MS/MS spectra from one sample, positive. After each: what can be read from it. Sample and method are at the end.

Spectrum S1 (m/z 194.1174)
91.0547:4[C7H7+] 101.0601:2[C5H9O2+ loss of C6H7N] 134.0964:11[C9H12N+ loss of C2H4O2] 148.1118:3[C10H14N+ loss of CH2O2] 162.0912:47[C10H12NO+ loss of CH4O] 176.0703:4 176.1068:11[C11H14NO+ loss of H2O] 194.1178:100[precursor]
Ion C11H16NO2+, likely [M+H]+ of C11H15NO2; structure open. Estimated probability 0.89. Eluted at 2.6 min.

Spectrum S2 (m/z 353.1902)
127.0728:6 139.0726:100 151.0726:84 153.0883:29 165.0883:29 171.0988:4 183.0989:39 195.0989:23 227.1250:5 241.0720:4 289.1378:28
Unknown. Eluted at 2.6 min.

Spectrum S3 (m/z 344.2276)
87.0446:7[C4H7O2+] 89.0602:100[C4H9O2+ (*CCOCCO)] 133.0860:76[C6H13O3+ (*CCOCCOCCO)] 177.1122:18[C8H17O4+ (*CCOCCOCCOCCO)] 327.2012:34[C14H31O8+ loss of NH3]
heptaethylene glycol, OCCOCCOCCOCCOCCOCCOCCO; C14H30O8, [M+NH4]+. No standard was run. Class: Organooxygen compounds. Estimated probability 0.95. Eluted at 2.8 min.
Ranked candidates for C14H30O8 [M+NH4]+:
heptaethylene glycol, OCCOCCOCCOCCOCCOCCOCCO 0.95
other 0.05

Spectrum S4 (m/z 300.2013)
89.0602:100[C4H9O2+ (*CCOCCO)] 133.0860:60[C6H13O3+ (*CCOCCOCCO)] 177.1120:16 215.1066:7 239.1488:4[C10H23O6+ (*OCCOCCOCCOCCOCCO)] 243.1012:4 283.1750:48[C12H27O7+ loss of NH3]
Hexaethylene glycol, OCCOCCOCCOCCOCCOCCO; C12H26O7, [M+NH4]+. No standard was run. Estimated probability 0.94. Eluted at 2.9 min.
Ranked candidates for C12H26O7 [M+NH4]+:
Hexaethylene glycol, OCCOCCOCCOCCOCCOCCO 0.94
other 0.06

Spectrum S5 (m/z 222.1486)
91.0547:100[C7H7+] 130.0863:32[C6H12NO2+ loss of C7H8] 176.1067:7[C11H14NO+ loss of C2H6O] 204.1009:6 222.1484:77[precursor]
Composition C13H20NO2+; not identified further. Estimated probability 1.00. Eluted at 2.9 min.

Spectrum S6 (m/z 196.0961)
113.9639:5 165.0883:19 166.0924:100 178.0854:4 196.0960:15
Unknown. Eluted at 3.0 min.

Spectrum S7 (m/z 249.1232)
188.0937:4 203.1181:7[C12H15N2O+ loss of CH2O2] 216.0893:7 231.1130:100[C13H15N2O2+ loss of H2O] 234.1444:7 249.1238:89[precursor]
Ion C13H17N2O3+, likely [M+H]+ of C13H16N2O3; structure open. Estimated probability 0.71. Eluted at 3.0 min.
Ranked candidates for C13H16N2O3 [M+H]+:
CC1=C(N2CC2)C(=O)C(CCO)=C(N2CC2)C1=O 0.07
Cc1c(CO)c2c(n1C)C(=O)C=C(N(C)C)C2=O 0.07
other 0.86

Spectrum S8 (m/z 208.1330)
75.0447:2[C3H7O2+] 84.9602:15 91.0547:18[C7H7+] 94.0656:2[C6H8N+] 97.0653:3[C6H9O+] 100.1125:3[C6H14N+] 102.9706:3 115.0756:10[C6H11O2+ loss of C6H7N] 116.0710:2[C5H10NO2+ loss of C7H8] 116.1073:3[C6H14NO+ loss of C6H4O] 124.0394:2[C6H6NO2+ loss of C6H12] 125.9864:3 134.0964:2[C9H12N+ loss of C3H6O2] 138.0550:3[C7H8NO2+ loss of C5H10] 143.9969:5 148.1120:5[C10H14N+ loss of C2H4O2] 162.0911:3[C10H12NO+ loss of C2H6O] 162.1275:6[C11H16N+ loss of CH2O2] 176.1069:7[C11H14NO+ loss of CH4O] 190.0846:5 190.1224:14[C12H16NO+ loss of H2O] 208.1330:100[precursor]
Composition C12H18NO2+; not identified further. Estimated probability 0.99. Eluted at 3.0 min.

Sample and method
Source given for the study: environmental samples
MS platform: Q Exactive
Preparation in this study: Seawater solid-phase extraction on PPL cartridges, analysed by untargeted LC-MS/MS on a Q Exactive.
Extract: PPL solid-phase extraction
Material: coastal sea water DOM
Data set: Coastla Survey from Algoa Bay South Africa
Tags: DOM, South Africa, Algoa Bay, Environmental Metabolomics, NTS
